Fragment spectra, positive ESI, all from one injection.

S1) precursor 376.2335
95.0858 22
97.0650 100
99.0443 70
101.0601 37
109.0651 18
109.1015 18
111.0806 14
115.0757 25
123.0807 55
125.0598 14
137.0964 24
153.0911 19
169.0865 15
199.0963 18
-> Likely formula C18H30O7 ([M+NH4]+, ion C18H34NO7+). RT 203 s.
Fragment ions: 95.0858 C7H11+; 97.0650 C6H9O+; 99.0443 C5H7O2+; 101.0601 C5H9O2+; 109.0651 C7H9O+; 109.1015 C8H13+; 111.0806 C7H11O+; 115.0757 C6H11O2+; 125.0598 C7H9O2+; 137.0964 C9H13O+; 153.0911 C9H13O2+; 169.0865 C9H13O3+; 199.0963 C10H15O4+

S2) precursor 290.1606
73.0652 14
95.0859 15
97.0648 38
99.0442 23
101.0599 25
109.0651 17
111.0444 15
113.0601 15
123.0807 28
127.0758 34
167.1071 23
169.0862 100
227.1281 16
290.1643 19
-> Likely formula C13H20O6 ([M+NH4]+, ion C13H24NO6+). RT 204 s.
Fragment ions: 73.0652 C4H9O+; 95.0859 C7H11+; 97.0648 C6H9O+; 99.0442 C5H7O2+; 101.0599 C5H9O2+; 109.0651 C7H9O+; 111.0444 C6H7O2+; 113.0601 C6H9O2+; 127.0758 C7H11O2+; 167.1071 C10H15O2+; 169.0862 C9H13O3+; 227.1281 C12H19O4+ loss of CH5NO2

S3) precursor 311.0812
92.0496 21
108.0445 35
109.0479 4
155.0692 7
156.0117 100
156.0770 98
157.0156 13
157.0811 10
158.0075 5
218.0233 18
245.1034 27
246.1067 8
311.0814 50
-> C12H14N4O4S, seen as [M+H]+. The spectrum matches Sulfadimethoxine, COc1cc(NS(=O)(=O)c2ccc(N)cc2)nc(OC)n1 (MSI level 2). Could also be Sulfadoxine (COc1ncnc(NS(=O)(=O)c2ccc(N)cc2)c1OC). (Benzenoids > Benzene and substituted derivatives). RT 205 s.
Fragment ions: 92.0496 C6H6N+; 108.0445 C6H6NO+; 156.0117 C6H6NO2S+; 156.0770 C6H10N3O2+; 218.0233 C6H8N3O4S+ loss of C6H7N; 245.1034 C12H13N4O2+ loss of H2O2S; 311.0814 C12H15N4O4S+ (precursor)

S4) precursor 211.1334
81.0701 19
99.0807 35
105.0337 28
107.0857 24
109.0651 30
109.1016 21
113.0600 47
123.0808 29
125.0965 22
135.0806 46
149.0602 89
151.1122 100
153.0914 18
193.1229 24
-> The ion is C12H19O3+. RT 206 s.
Fragment ions: 81.0701 C6H9+; 99.0807 C6H11O+; 105.0337 C7H5O+; 107.0857 C8H11+; 109.0651 C7H9O+; 109.1016 C8H13+; 113.0600 C6H9O2+ loss of C6H10O; 125.0965 C8H13O+ loss of C4H6O2; 135.0806 C9H11O+ loss of C3H8O2; 149.0602 C9H9O2+ loss of C3H10O; 151.1122 C10H15O+ loss of C2H4O2; 153.0914 C9H13O2+ loss of C3H6O; 193.1229 C12H17O2+ loss of H2O

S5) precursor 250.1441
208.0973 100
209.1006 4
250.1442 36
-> The ion is C14H20NO3+. RT 207 s.
Fragment ions: 208.0973 C11H14NO3+ loss of C3H6; 250.1442 C14H20NO3+ (precursor)

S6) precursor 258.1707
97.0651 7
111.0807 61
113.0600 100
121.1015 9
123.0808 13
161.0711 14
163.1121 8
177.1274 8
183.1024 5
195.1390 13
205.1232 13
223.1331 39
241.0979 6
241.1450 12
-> Likely formula C13H20O4 ([M+NH4]+, ion C13H24NO4+). RT 208 s.
Fragment ions: 97.0651 C6H9O+; 111.0807 C7H11O+; 113.0600 C6H9O2+; 121.1015 C9H13+; 163.1121 C11H15O+ loss of C2H9NO3; 177.1274 C12H17O+ loss of CH7NO3; 183.1024 C10H15O3+ loss of C3H9NO; 195.1390 C12H19O2+ loss of CH5NO2; 205.1232 C13H17O2+ loss of 2 H2O + NH3; 223.1331 C13H19O3+ loss of H2O + NH3; 241.1450 C13H21O4+ loss of NH3

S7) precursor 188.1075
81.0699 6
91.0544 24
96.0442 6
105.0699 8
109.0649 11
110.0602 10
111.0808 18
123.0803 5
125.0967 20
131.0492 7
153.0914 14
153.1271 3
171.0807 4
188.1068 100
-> The ion is C12H14NO+. RT 209 s.
Fragment ions: 81.0699 C6H9+; 91.0544 C7H7+ loss of C5H7NO; 96.0442 C5H6NO+ loss of C7H8; 105.0699 C8H9+ loss of C4H5NO; 109.0649 C7H9O+ loss of C5H5N; 110.0602 C6H8NO+ loss of C6H6; 111.0808 C7H11O+ loss of C5H3N; 131.0492 C9H7O+ loss of C3H7N; 171.0807 C12H11O+ loss of NH3; 188.1068 C12H14NO+ (precursor)

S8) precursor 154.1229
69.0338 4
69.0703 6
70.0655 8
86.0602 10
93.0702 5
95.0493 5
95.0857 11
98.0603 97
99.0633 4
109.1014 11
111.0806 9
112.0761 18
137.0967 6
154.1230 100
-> The ion is C9H16NO+. RT 209 s.
Fragment ions: 69.0338 C4H5O+ loss of C5H11N; 69.0703 C5H9+ loss of C4H7NO; 70.0655 C4H8N+ loss of C5H8O; 86.0602 C4H8NO+ loss of C5H8; 93.0702 C7H9+ loss of C2H7NO; 95.0493 C6H7O+ loss of C3H9N; 95.0857 C7H11+ loss of C2H5NO; 98.0603 C5H8NO+ loss of C4H8; 109.1014 C8H13+ loss of CH3NO; 111.0806 C7H11O+ loss of C2H5N; 112.0761 C6H10NO+ loss of C3H6; 137.0967 C9H13O+ loss of NH3; 154.1230 C9H16NO+ (precursor)

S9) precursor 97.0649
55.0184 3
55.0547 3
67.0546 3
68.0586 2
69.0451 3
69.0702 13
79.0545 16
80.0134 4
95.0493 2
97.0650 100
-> The ion is C6H9O+. RT 209 s.
Fragment ions: 55.0184 C3H3O+ loss of C3H6; 55.0547 C4H7+ loss of C2H2O; 67.0546 C5H7+ loss of CH2O; 69.0702 C5H9+ loss of CO; 79.0545 C6H7+ loss of H2O; 97.0650 C6H9O+ (precursor)

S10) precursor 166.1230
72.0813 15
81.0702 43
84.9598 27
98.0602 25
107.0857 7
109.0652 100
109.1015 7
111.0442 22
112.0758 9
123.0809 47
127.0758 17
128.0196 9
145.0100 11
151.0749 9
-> The ion is C10H16NO+. RT 211 s.
Fragment ions: 72.0813 C4H10N+ loss of C6H6O; 81.0702 C6H9+ loss of C4H7NO; 98.0602 C5H8NO+ loss of C5H8; 107.0857 C8H11+ loss of C2H5NO; 109.0652 C7H9O+ loss of C3H7N; 109.1015 C8H13+ loss of C2H3NO; 112.0758 C6H10NO+ loss of C4H6

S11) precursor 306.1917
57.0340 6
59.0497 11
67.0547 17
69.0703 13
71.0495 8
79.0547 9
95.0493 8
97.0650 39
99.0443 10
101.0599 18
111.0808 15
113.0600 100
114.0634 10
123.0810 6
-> Likely formula C14H24O6 ([M+NH4]+, ion C14H28NO6+). RT 214 s.
Fragment ions: 57.0340 C3H5O+; 59.0497 C3H7O+; 67.0547 C5H7+; 69.0703 C5H9+; 71.0495 C4H7O+; 79.0547 C6H7+; 95.0493 C6H7O+; 97.0650 C6H9O+; 99.0443 C5H7O2+; 101.0599 C5H9O2+; 111.0808 C7H11O+; 113.0600 C6H9O2+

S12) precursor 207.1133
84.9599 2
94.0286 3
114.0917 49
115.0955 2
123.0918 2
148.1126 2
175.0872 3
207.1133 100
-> The ion is C11H15N2O2+. RT 215 s.
Fragment ions: 94.0286 C5H4NO+; 114.0917 C6H12NO+ loss of C5H3NO; 175.0872 C10H11N2O+ loss of CH4O; 207.1133 C11H15N2O2+ (precursor)
Candidates for C11H16N2O3 [M+H-H2O]+, with the chance of each: COC1CC(CO)N(C(=O)c2ccc[nH]2)C1, p=0.21; something else, p=0.79

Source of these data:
Species: Homo sapiens
Instrument: Q Exactive
Sample: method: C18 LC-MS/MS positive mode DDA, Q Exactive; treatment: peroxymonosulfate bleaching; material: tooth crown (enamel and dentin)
Dataset: phase 3 300 human teeth samples
